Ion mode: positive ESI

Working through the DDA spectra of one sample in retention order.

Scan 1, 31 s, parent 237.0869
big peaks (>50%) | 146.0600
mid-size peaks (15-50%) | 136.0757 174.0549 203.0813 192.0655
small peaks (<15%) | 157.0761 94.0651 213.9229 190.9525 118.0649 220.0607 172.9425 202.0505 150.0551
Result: Likely formula C11H12N2O4 ([M+H]+, ion C11H13N2O4+).
Possible structures for C11H12N2O4 [M+H]+ (probability): O=C(O)C1CC2(OO)c3ccccc3NC2N1, p=21%; NC(CC12OOC1Nc1ccccc12)C(=O)O, p=11%; Formylkynurenine, NC(CC(=O)c1ccccc1NC=O)C(=O)O, p=8%; O=C(O)C1CC2c3ccccc3N(O)C2(O)N1, p=7%; 2-amino-3-[(3S)-3-hydroperoxyindol-3-yl]propanoic acid, NC(CC1(OO)C=Nc2ccccc21)C(=O)O, p=6%; other, p=47%
Annotated peaks: 94.0651: C6H8N+ (loss of C5H5NO4); 118.0649: C8H8N+ (loss of C3H5NO4); 136.0757: C8H10NO+ (loss of C3H3NO3); 146.0600: C9H8NO+ (loss of C2H5NO3); 150.0551: C8H8NO2+ (loss of C3H5NO2); 157.0761: C10H9N2+ (loss of CH4O4); 174.0549: C10H8NO2+ (loss of CH5NO2); 192.0655: C10H10NO3+ (loss of CH3NO); 202.0505: C11H8NO3+ (loss of H2O + NH3); 220.0607: C11H10NO4+ (loss of NH3)

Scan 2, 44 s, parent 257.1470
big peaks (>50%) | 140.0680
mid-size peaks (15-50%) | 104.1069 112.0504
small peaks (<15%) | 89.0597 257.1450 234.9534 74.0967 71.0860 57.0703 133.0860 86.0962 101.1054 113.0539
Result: Composition C10H22N2NaO4+; not identified further.
Annotated peaks: 89.0597: C4H9O2+ (loss of C6H13N2NaO2); 104.1069: C5H14NO+ (loss of C5H8NNaO3); 140.0680: C5H11NNaO2+ (loss of C5H11NO2); 257.1450: C10H22N2NaO4+ precursor

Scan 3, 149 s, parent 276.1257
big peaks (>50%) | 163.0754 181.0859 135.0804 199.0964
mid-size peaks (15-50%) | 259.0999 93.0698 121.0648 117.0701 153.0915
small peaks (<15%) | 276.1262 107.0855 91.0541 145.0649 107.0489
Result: Composition C12H22NO4S+; not identified further.
Annotated peaks: 91.0541: C7H7+ (loss of C5H15NO4S); 93.0698: C7H9+ (loss of C5H13NO4S); 107.0489: C7H7O+ (loss of C5H15NO3S); 107.0855: C8H11+ (loss of C4H11NO4S); 117.0701: C9H9+ (loss of C3H13NO4S); 121.0648: C8H9O+ (loss of C4H13NO3S); 135.0804: C9H11O+ (loss of C3H11NO3S); 145.0649: C10H9O+ (loss of C2H13NO3S); 153.0915: C9H13O2+ (loss of C3H9NO2S); 163.0754: C10H11O2+ (loss of C2H11NO2S); 181.0859: C10H13O3+ (loss of C2H9NOS); 199.0964: C10H15O4+ (loss of C2H7NS); 259.0999: C12H19O4S+ (loss of NH3); 276.1262: C12H22NO4S+ precursor

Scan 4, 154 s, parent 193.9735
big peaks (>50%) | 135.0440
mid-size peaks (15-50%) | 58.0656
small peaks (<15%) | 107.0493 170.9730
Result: No annotation.

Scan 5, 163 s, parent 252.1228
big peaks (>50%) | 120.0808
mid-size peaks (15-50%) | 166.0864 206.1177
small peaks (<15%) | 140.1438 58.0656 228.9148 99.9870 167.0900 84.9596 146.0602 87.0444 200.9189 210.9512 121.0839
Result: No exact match. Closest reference: 3-hydroxypentanoyl phenylalanine, CCC(O)CC(=O)NC(Cc1ccccc1)C(=O)O ([M+H]+ 266.1387), shifted by -14.0157 (-CH2). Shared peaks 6, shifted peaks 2. That gives C13H17NO4 ([M+H]+). Reads as one CH2 fewer (demethylated form or lower homolog). The link is tentative.
Annotated peaks: 87.0444: C4H7O2+ (loss of C9H11NO2); 120.0808: C8H10N+ (loss of C5H8O4); 146.0602: C9H8NO+ (loss of C4H10O3); 166.0864: C9H12NO2+ (loss of C4H6O2); 206.1177: C12H16NO2+ (loss of CH2O2)

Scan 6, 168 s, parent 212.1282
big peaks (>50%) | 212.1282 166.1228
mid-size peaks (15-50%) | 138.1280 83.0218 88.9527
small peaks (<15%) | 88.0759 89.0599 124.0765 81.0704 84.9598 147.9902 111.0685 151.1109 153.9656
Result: Composition C11H18NO3+; not identified further.
Annotated peaks: 81.0704: C6H9+ (loss of C5H9NO3); 88.0759: C4H10NO+ (loss of C7H8O2); 124.0765: C7H10NO+ (loss of C4H8O2); 138.1280: C9H16N+ (loss of C2H2O3); 151.1109: C10H15O+ (loss of CH3NO2); 166.1228: C10H16NO+ (loss of CH2O2); 212.1282: C11H18NO3+ precursor

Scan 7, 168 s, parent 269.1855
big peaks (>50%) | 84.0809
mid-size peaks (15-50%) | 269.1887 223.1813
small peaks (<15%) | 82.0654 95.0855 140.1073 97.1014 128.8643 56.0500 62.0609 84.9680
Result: Composition C14H25N2O3+; not identified further.
Annotated peaks: 82.0654: C5H8N+ (loss of C9H17NO3); 84.0809: C5H10N+ (loss of C9H15NO3); 95.0855: C7H11+ (loss of C7H14N2O3); 97.1014: C7H13+ (loss of C7H12N2O3); 140.1073: C8H14NO+ (loss of C6H11NO2); 223.1813: C13H23N2O+ (loss of CH2O2); 269.1887: C14H25N2O3+ precursor

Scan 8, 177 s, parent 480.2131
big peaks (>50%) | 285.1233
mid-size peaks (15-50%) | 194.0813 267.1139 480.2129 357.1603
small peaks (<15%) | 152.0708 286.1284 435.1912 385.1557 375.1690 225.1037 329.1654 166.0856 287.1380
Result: Likely formula C26H29N3O6 ([M+H]+, ion C26H30N3O6+). Likely class: Tetrapyrroles and derivatives.
Possible structures for C26H29N3O6 [M+H]+ (probability): C=CC1=C(C)C(=Cc2[nH]c(Cc3[nH]c(C=O)c(C)c3CCC(=O)O)c(CCC(=O)O)c2C)NC1=O, p=11%; C=CC1=C(C)C(=O)NC1=Cc1[nH]c(Cc2[nH]c(C=O)c(C)c2CCC(=O)O)c(CCC(=O)O)c1C, p=9%; other, p=80%
Annotated peaks: 152.0708: C8H10NO2+; 166.0856: C9H12NO2+; 194.0813: C10H12NO3+; 267.1139: C16H15N2O2+; 285.1233: C16H17N2O3+ (loss of C10H13NO3); 287.1380: C16H19N2O3+ (loss of C10H11NO3); 329.1654: C22H21N2O+ (loss of C4H9NO5); 357.1603: C23H21N2O2+ (loss of C3H9NO4); 375.1690: C23H23N2O3+ (loss of C3H7NO3); 385.1557: C24H21N2O3+ (loss of C2H9NO3); 435.1912: C25H27N2O5+ (loss of CH3NO); 480.2129: C26H30N3O6+ precursor

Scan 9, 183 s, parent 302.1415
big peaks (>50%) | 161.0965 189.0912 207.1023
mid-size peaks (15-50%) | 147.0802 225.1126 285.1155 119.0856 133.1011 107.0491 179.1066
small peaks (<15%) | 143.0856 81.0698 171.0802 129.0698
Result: Composition C14H24NO4S+; not identified further.
Annotated peaks: 81.0698: C6H9+; 107.0491: C7H7O+ (loss of C7H17NO3S); 119.0856: C9H11+ (loss of C5H13NO4S); 129.0698: C10H9+ (loss of C4H15NO4S); 133.1011: C10H13+ (loss of C4H11NO4S); 143.0856: C11H11+ (loss of C3H13NO4S); 147.0802: C10H11O+ (loss of C4H13NO3S); 161.0965: C11H13O+ (loss of C3H11NO3S); 171.0802: C12H11O+ (loss of C2H13NO3S); 179.1066: C11H15O2+ (loss of C3H9NO2S); 189.0912: C12H13O2+ (loss of C2H11NO2S); 207.1023: C12H15O3+ (loss of C2H9NOS); 225.1126: C12H17O4+ (loss of C2H7NS); 285.1155: C14H21O4S+ (loss of NH3)

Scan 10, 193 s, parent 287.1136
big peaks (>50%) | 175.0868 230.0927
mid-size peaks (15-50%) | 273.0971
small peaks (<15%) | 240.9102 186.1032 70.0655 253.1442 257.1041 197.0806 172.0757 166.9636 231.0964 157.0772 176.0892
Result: Likely formula C14H14N4O3 ([M+H]+, ion C14H15N4O3+). Likely class: Pteridines and derivatives.
Possible structures for C14H14N4O3 [M+H]+ (probability): 10-(methoxymethyl)-7,8-dimethylbenzo[g]pteridine-2,4-dione, COCn1c2nc(=O)[nH]c(=O)c-2nc2cc(C)c(C)cc21, p=32%; 10-(2-hydroxyethyl)-7,8-dimethylbenzo[g]pteridine-2,4-dione, Cc1cc2nc3c(=O)[nH]c(=O)nc-3n(CCO)c2cc1C, p=8%; COCn1c(=O)nc(O)c2nc3cc(C)c(C)cc3nc21 (in silico), p=4%; Cc1cc2c(cc1C)[n+]([O-])c1c(=O)n(C)c(=O)nc-1n2C, p=3%; other, p=53%
Annotated peaks: 70.0655: C4H8N+; 172.0757: C11H10NO+ (loss of C3H5N3O2); 175.0868: C10H11N2O+ (loss of C4H4N2O2); 186.1032: C11H12N3+ (loss of C3H3NO3); 230.0927: C12H12N3O2+ (loss of C2H3NO); 257.1041: C13H13N4O2+ (loss of CH2O); 273.0971: C13H13N4O3+ (loss of CH2)

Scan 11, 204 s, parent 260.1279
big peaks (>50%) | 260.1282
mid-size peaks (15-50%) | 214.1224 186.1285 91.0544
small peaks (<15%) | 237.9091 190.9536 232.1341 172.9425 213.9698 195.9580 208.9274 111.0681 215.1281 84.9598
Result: Composition C15H18NO3+; not identified further.
Annotated peaks: 91.0544: C7H7+ (loss of C8H11NO3); 186.1285: C13H16N+ (loss of C2H2O3); 214.1224: C14H16NO+ (loss of CH2O2); 232.1341: C14H18NO2+ (loss of CO); 260.1282: C15H18NO3+ precursor

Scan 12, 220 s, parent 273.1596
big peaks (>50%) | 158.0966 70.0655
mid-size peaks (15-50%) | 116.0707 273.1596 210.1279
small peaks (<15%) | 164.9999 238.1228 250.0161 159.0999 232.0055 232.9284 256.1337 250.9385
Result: Ion formula probably C16H21N2O2+.
Annotated peaks: 70.0655: C4H8N+; 116.0707: C5H10NO2+ (loss of C11H11N); 158.0966: C11H12N+ (loss of C5H9NO2); 210.1279: C15H16N+ (loss of CH5NO2); 238.1228: C16H16NO+ (loss of H2O + NH3); 273.1596: C16H21N2O2+ precursor

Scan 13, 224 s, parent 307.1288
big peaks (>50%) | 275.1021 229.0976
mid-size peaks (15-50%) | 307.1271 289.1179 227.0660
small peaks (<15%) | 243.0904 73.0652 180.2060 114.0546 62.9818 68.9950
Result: Likely formula C15H18N2O5 ([M+H]+, ion C15H19N2O5+).
Annotated peaks: 73.0652: C4H9O+; 114.0546: C5H8NO2+ (loss of C10H11NO3); 227.0660: C9H11N2O5+ (loss of C6H8); 229.0976: C13H13N2O2+ (loss of C2H6O3); 275.1021: C14H15N2O4+ (loss of CH4O); 289.1179: C15H17N2O4+ (loss of H2O); 307.1271: C15H19N2O5+ precursor

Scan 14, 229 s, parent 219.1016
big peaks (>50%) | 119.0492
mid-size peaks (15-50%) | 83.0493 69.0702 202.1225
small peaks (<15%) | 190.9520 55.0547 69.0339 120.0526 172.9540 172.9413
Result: Composition C13H15O3+; not identified further.
Annotated peaks: 55.0547: C4H7+ (loss of C9H8O3); 69.0339: C4H5O+ (loss of C9H10O2); 69.0702: C5H9+ (loss of C8H6O3); 83.0493: C5H7O+ (loss of C8H8O2); 119.0492: C8H7O+ (loss of C5H8O2)

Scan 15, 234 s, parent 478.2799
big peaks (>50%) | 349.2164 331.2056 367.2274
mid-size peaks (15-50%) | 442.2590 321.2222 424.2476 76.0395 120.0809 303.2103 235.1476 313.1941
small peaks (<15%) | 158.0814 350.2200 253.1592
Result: Likely formula C26H39NO7 ([M+H]+, ion C26H40NO7+). Likely class: Steroids and steroid derivatives.
Annotated peaks: 76.0395: C2H6NO2+; 120.0809: C8H10N+; 158.0814: C7H12NO3+; 235.1476: C18H19+; 253.1592: C18H21O+; 303.2103: C23H27+ (loss of C3H13NO7); 313.1941: C24H25+ (loss of C2H15NO7); 321.2222: C23H29O+ (loss of C3H11NO6); 331.2056: C24H27O+ (loss of C2H13NO6); 349.2164: C24H29O2+ (loss of C2H11NO5); 367.2274: C24H31O3+ (loss of C2H9NO4); 424.2476: C26H34NO4+ (loss of 3 H2O); 442.2590: C26H36NO5+ (loss of 2 H2O)

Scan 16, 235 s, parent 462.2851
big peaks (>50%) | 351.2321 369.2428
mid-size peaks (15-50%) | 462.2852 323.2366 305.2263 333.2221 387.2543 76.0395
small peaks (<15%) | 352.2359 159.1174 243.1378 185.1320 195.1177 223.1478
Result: Likely formula C26H39NO6 ([M+H]+, ion C26H40NO6+). Likely class: Steroids and steroid derivatives.
Possible structures for C26H39NO6 [M+H]+ (probability): CC(CCC(=O)NCC(=O)O)C1CCC2C3C(=O)CC4CC(O)CCC4(C)C3CC(=O)C12C (in silico), p=19%; other, p=81%
Annotated peaks: 76.0395: C2H6NO2+; 159.1174: C12H15+; 185.1320: C14H17+; 195.1177: C15H15+; 223.1478: C17H19+; 243.1378: C16H19O2+; 305.2263: C23H29+ (loss of C3H11NO6); 323.2366: C23H31O+ (loss of C3H9NO5); 333.2221: C24H29O+ (loss of C2H11NO5); 351.2321: C24H31O2+ (loss of C2H9NO4); 369.2428: C24H33O3+ (loss of C2H7NO3); 387.2543: C24H35O4+ (loss of C2H5NO2); 462.2852: C26H40NO6+ precursor

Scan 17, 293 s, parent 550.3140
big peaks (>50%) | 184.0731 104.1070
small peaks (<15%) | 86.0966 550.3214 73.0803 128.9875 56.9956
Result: Composition C26H49NO9P+; not identified further. Likely class: Glycerophospholipids.
Annotated peaks: 86.0966: C5H12N+; 104.1070: C5H14NO+; 184.0731: C5H15NO4P+

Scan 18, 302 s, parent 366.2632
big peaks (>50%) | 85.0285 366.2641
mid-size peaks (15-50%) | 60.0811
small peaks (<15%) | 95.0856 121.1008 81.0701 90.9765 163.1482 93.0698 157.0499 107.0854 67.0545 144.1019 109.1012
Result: Composition C21H36NO4+; not identified further. Likely class: Fatty Acyls.
Annotated peaks: 60.0811: C3H10N+; 67.0545: C5H7+; 81.0701: C6H9+; 85.0285: C4H5O2+; 93.0698: C7H9+; 95.0856: C7H11+; 107.0854: C8H11+; 109.1012: C8H13+; 121.1008: C9H13+; 144.1019: C7H14NO2+; 157.0499: C7H9O4+; 163.1482: C12H19+; 366.2641: C21H36NO4+ precursor

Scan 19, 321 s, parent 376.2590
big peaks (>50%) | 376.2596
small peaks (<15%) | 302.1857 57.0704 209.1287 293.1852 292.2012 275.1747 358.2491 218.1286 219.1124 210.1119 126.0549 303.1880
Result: Composition C21H34N3O3+; not identified further. Likely class: Benzene and substituted derivatives.
Annotated peaks: 57.0704: C4H9+; 126.0549: C6H8NO2+; 209.1287: C11H17N2O2+ (loss of C10H17NO); 210.1119: C11H16NO3+ (loss of C10H18N2); 218.1286: C12H16N3O+ (loss of C9H18O2); 219.1124: C12H15N2O2+ (loss of C9H19NO); 275.1747: C16H23N2O2+ (loss of C5H11NO); 292.2012: C16H26N3O2+ (loss of C5H8O); 293.1852: C16H25N2O3+ (loss of C5H9N); 302.1857: C17H24N3O2+ (loss of C4H10O); 358.2491: C21H32N3O2+ (loss of H2O); 376.2596: C21H34N3O3+ precursor

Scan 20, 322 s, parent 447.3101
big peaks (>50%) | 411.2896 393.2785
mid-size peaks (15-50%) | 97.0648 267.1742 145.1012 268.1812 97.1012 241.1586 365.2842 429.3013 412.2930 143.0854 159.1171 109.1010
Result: Likely formula C27H42O5 ([M+H]+, ion C27H43O5+). Likely class: Steroids and steroid derivatives.
Possible structures for C27H42O5 [M+H]+ (probability): 7alpha,12alpha-dihydroxy-3-oxocholest-4-en-27-oic acid, CC(CCCC(C)C1CCC2C3C(O)CC4=CC(=O)CCC4(C)C3CC(O)C12C)C(=O)O, p=35%; CC(CCC(O)C(C)C(=O)O)C1CCC2C3C(O)CC4=CC(=O)CCC4(C)C3CCC12C, p=7%; other, p=58%
Annotated peaks: 97.0648: C6H9O+; 97.1012: C7H13+; 109.1010: C8H13+; 143.0854: C11H11+; 145.1012: C11H13+; 159.1171: C12H15+; 241.1586: C17H21O+; 268.1812: C19H24O+•; 365.2842: C26H37O+ (loss of CH6O4); 393.2785: C27H37O2+ (loss of 3 H2O); 411.2896: C27H39O3+ (loss of 2 H2O); 429.3013: C27H41O4+ (loss of H2O)

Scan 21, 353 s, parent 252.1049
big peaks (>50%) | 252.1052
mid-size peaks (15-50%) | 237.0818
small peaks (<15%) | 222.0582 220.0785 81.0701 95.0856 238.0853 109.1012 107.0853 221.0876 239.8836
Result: Ion formula probably C13H18NO2S+.
Annotated peaks: 81.0701: C6H9+ (loss of C7H9NO2S); 95.0856: C7H11+ (loss of C6H7NO2S); 220.0785: C12H14NOS+ (loss of CH4O); 222.0582: C11H12NO2S+ (loss of C2H6); 237.0818: C12H15NO2S+•; 252.1052: C13H18NO2S+ precursor

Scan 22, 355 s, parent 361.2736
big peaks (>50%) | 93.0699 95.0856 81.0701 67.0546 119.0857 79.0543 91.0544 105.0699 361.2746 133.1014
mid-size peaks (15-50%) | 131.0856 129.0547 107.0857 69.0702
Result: Composition C23H37O3+; not identified further.
Annotated peaks: 67.0546: C5H7+; 69.0702: C5H9+; 79.0543: C6H7+; 81.0701: C6H9+; 91.0544: C7H7+; 93.0699: C7H9+; 95.0856: C7H11+; 105.0699: C8H9+; 107.0857: C8H11+; 119.0857: C9H11+; 129.0547: C6H9O3+; 131.0856: C10H11+; 133.1014: C10H13+; 361.2746: C23H37O3+ precursor

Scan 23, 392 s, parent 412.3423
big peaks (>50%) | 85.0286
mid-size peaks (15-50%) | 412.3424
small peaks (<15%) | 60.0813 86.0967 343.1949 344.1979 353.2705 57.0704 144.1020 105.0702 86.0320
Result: acylcarnitine; CAR 17:1; C24H45NO4; [M+H]+. The chain is known only by its carbons and double bonds.
Annotated peaks: 60.0813: C3H10N+; 85.0286: C4H5O2+; 86.0967: C5H12N+; 412.3424: C24H46NO4+ precursor

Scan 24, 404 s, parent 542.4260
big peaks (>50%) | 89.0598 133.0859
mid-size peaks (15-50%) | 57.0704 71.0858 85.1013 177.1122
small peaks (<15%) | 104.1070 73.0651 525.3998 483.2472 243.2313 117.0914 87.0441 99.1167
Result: Composition C27H60NO9+; not identified further. Likely class: Organooxygen compounds.
Annotated peaks: 57.0704: C4H9+; 71.0858: C5H11+; 73.0651: C4H9O+; 85.1013: C6H13+; 89.0598: C4H9O2+; 133.0859: C6H13O3+; 177.1122: C8H17O4+; 525.3998: C27H57O9+ (loss of NH3)

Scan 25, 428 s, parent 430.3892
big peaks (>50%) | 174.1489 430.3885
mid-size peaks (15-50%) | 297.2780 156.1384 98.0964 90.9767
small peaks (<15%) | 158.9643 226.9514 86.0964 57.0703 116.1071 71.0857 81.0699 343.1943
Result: Likely formula C25H51NO4 ([M+H]+, ion C25H52NO4+). Likely class: Fatty Acyls.
Possible structures for C25H51NO4 [M+H]+ (probability): CCCCCCCCCCCCCCCC(=O)OC(C)CN(CC(C)O)CC(C)O (in silico), p=19%; other, p=81%
Annotated peaks: 57.0703: C4H9+; 71.0857: C5H11+; 81.0699: C6H9+; 86.0964: C5H12N+; 98.0964: C6H12N+; 116.1071: C6H14NO+; 156.1384: C9H18NO+; 174.1489: C9H20NO2+; 297.2780: C19H37O2+ (loss of C6H15NO2); 430.3885: C25H52NO4+ precursor

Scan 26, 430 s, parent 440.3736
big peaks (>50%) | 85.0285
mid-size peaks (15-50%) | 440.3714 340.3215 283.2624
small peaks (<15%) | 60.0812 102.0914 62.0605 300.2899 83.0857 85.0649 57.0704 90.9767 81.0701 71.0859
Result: Fragments are those of a acylcarnitine. Mass fits CAR 19:1, C26H49NO4, as [M+H]+. The chain is known only by its carbons and double bonds.
Annotated peaks: 60.0812: C3H10N+; 62.0605: C2H8NO+; 83.0857: C6H11+; 85.0285: C4H5O2+; 102.0914: C5H12NO+; 283.2624: C18H35O2+ (loss of C8H15NO2); 300.2899: C18H38NO2+ (loss of C8H12O2); 340.3215: C21H42NO2+ (loss of C5H8O2); 440.3714: C26H50NO4+ precursor

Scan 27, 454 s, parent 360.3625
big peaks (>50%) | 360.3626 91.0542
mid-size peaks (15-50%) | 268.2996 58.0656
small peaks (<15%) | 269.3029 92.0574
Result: Composition C25H46N+; not identified further. Likely class: Benzene and substituted derivatives.
Annotated peaks: 58.0656: C3H8N+; 91.0542: C7H7+; 268.2996: C18H38N+ (loss of C7H8); 360.3626: C25H46N+ precursor

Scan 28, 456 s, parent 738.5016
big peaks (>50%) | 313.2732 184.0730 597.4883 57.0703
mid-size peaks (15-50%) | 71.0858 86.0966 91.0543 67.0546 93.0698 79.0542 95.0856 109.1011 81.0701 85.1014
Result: Composition C41H73NO8P+; not identified further. Likely class: Glycerophospholipids.
Annotated peaks: 57.0703: C4H9+; 67.0546: C5H7+; 71.0858: C5H11+; 79.0542: C6H7+; 81.0701: C6H9+; 85.1014: C6H13+; 86.0966: C5H12N+; 91.0543: C7H7+; 93.0698: C7H9+; 95.0856: C7H11+; 109.1011: C8H13+; 184.0730: C5H15NO4P+; 313.2732: C19H37O3+; 597.4883: C39H65O4+ (loss of C2H8NO4P)

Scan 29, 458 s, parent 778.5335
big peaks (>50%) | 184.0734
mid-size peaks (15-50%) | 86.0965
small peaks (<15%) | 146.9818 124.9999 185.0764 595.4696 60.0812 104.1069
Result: Likely formula C44H76NO8P ([M+H]+, ion C44H77NO8P+). Likely class: Glycerophospholipids.
Annotated peaks: 86.0965: C5H12N+; 124.9999: C2H6O4P+; 184.0734: C5H15NO4P+

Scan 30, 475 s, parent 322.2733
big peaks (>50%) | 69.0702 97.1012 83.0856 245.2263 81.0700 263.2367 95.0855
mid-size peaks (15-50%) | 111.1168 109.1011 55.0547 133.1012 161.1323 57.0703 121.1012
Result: Composition C20H36NO2+; not identified further.
Annotated peaks: 55.0547: C4H7+; 57.0703: C4H9+; 69.0702: C5H9+; 81.0700: C6H9+; 83.0856: C6H11+; 95.0855: C7H11+; 97.1012: C7H13+; 109.1011: C8H13+; 111.1168: C8H15+; 121.1012: C9H13+; 133.1012: C10H13+ (loss of C10H23NO2); 161.1323: C12H17+ (loss of C8H19NO2); 245.2263: C18H29+ (loss of C2H7NO2); 263.2367: C18H31O+ (loss of C2H5NO)

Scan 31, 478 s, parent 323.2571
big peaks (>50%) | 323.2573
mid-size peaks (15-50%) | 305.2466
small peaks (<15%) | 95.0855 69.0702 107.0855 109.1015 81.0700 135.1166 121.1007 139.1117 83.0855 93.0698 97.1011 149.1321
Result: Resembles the [M+H-H2O]+ spectrum of FA 18:1 (m/z 265.2526); the precursor differs by +C2H2O2. 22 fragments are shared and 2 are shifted. Ion formula C20H35O3+. The scaffold is a hypothesis.
Annotated peaks: 69.0702: C5H9+; 81.0700: C6H9+; 83.0855: C6H11+; 93.0698: C7H9+; 95.0855: C7H11+; 97.1011: C7H13+; 107.0855: C8H11+; 109.1015: C8H13+; 121.1007: C9H13+; 135.1166: C10H15+ (loss of C10H20O3); 139.1117: C9H15O+ (loss of C11H20O2); 149.1321: C11H17+ (loss of C9H18O3); 305.2466: C20H33O2+ (loss of H2O); 323.2573: C20H35O3+ precursor

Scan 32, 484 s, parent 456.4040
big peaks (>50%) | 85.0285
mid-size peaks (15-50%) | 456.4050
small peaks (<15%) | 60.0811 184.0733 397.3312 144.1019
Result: Fragments are those of a acylcarnitine. Mass fits CAR 20:0, C27H53NO4, as [M+H]+. The spectrum gives chain length, not branching or attachment site.
Annotated peaks: 60.0811: C3H10N+; 85.0285: C4H5O2+; 456.4050: C27H54NO4+ precursor

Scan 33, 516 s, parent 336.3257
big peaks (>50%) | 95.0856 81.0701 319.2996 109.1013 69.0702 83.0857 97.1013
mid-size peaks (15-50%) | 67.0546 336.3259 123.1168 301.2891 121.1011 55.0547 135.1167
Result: Likely formula C22H41NO ([M+H]+, ion C22H42NO+).
Annotated peaks: 55.0547: C4H7+; 67.0546: C5H7+; 69.0702: C5H9+; 81.0701: C6H9+; 83.0857: C6H11+; 95.0856: C7H11+; 97.1013: C7H13+; 109.1013: C8H13+; 121.1011: C9H13+; 123.1168: C9H15+; 135.1167: C10H15+; 301.2891: C22H37+ (loss of H2O + NH3); 319.2996: C22H39O+ (loss of NH3); 336.3259: C22H42NO+ precursor
